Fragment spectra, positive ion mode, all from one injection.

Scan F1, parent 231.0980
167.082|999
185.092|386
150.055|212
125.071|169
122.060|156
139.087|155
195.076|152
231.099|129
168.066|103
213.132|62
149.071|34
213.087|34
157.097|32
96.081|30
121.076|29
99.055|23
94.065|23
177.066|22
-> Likely formula C9H14N2O5 ([M+H]+, ion C9H15N2O5+). It comes off at 1.0 min.

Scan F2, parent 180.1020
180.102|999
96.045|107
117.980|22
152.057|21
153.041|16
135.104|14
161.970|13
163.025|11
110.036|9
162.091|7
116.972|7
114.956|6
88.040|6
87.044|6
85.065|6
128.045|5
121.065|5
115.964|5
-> Likely formula C10H13NO2 ([M+H]+, ion C10H14NO2+). It comes off at 1.6 min.
Ranked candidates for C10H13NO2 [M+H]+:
- O=C1CCN2C(=O)C3CCC3C2C1: 0.12
- methyl 4,5-dimethylazepine-1-carboxylate, COC(=O)N1C=CC(C)=C(C)C=C1: 0.06
- 4,5-dimethyl-3-pyrrol-1-yloxolan-2-one, CC1OC(=O)C(n2cccc2)C1C: 0.04
- not listed: 0.78

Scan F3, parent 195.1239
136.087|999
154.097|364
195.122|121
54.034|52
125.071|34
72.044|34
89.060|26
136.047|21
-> Composition C9H15N4O+; not identified further. It comes off at 2.0 min.

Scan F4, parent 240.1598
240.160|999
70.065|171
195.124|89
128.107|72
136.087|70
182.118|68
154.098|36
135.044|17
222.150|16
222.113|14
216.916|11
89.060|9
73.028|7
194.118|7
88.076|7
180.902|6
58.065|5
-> Composition C13H22NO3+; not identified further. It comes off at 2.1 min.

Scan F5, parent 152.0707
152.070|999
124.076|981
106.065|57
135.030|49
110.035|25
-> Composition C8H10NO2+; not identified further. It comes off at 2.2 min.

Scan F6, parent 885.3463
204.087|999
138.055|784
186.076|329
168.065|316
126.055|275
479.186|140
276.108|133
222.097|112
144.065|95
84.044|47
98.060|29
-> Not annotated. It comes off at 2.3 min.

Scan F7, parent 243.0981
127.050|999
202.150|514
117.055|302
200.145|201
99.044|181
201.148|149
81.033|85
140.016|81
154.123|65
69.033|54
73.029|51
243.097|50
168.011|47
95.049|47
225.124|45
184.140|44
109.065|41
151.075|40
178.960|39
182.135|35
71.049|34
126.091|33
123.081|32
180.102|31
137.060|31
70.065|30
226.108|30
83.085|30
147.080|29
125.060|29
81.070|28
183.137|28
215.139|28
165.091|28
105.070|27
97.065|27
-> Likely formula C10H14N2O5 ([M+H]+, ion C10H15N2O5+). It comes off at 2.4 min.
Ranked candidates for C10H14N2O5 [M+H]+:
- Thymidine, Cc1cn(C2CC(O)C(CO)O2)c(=O)[nH]c1=O: 0.15
- CC=C1C(=O)NC(=O)N1C1CC(O)C(CO)O1: 0.03
- not listed: 0.82

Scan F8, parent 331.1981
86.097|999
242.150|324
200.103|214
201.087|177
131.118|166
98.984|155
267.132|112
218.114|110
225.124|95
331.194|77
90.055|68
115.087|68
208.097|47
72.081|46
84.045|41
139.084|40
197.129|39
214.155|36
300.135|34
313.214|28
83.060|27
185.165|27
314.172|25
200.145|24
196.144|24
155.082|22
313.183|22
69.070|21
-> Likely formula C14H26N4O5 ([M+H]+, ion C14H27N4O5+). It comes off at 2.4 min.
Ranked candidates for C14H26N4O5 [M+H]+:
- Leu-Gln-Ala, CC(C)CC(N)C(=O)NC(CCC(N)=O)C(=O)NC(C)C(=O)O: 0.16
- Ile-Gln-Ala, CCC(C)C(N)C(=O)NC(CCC(N)=O)C(=O)NC(C)C(=O)O: 0.13
- not listed: 0.71

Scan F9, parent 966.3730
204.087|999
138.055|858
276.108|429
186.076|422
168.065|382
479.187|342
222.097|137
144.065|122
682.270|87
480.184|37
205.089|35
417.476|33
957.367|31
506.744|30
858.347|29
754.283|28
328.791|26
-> Not annotated. It comes off at 2.5 min.

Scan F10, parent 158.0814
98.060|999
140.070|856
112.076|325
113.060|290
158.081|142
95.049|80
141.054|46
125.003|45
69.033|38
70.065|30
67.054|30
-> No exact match. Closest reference: pantothenic acid, CC(C)(CO)C(O)C(=O)NCCC(=O)O ([M+H-2H2O]+ 184.0968), shifted by -26.0157 (-C2H2). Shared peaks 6, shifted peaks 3. Ion formula C7H12NO3+. The formula is firmer than the structure. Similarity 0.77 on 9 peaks. It comes off at 2.6 min.

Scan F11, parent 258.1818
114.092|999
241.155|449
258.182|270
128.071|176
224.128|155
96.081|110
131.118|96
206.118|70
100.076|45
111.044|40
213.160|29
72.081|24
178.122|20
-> Likely formula C12H23N3O3 ([M+H]+, ion C12H24N3O3+). Likely class: Fatty Acyls. It comes off at 2.6 min.
Ranked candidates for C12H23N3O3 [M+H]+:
- NC(=O)CCCCCNC(=O)CCCCC(N)=O (in silico): 0.18
- not listed: 0.82

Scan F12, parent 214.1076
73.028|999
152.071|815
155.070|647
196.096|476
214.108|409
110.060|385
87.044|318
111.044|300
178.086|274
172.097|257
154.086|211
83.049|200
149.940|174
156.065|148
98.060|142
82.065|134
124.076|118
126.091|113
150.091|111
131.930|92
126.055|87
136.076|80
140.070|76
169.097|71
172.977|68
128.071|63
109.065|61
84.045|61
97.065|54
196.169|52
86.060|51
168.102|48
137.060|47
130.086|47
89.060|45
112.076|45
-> Composition C10H16NO4+; not identified further. It comes off at 2.7 min.

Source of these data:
Organism listed for the study: Cyanobacteria
Mass spectrometer: Q Exactive
Study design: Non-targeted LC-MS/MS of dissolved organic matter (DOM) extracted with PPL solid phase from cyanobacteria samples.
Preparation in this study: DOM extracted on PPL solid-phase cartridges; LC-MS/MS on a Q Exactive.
Material: dissolved organic matter PPL extract
Extract: PPL solid phase extraction
Project: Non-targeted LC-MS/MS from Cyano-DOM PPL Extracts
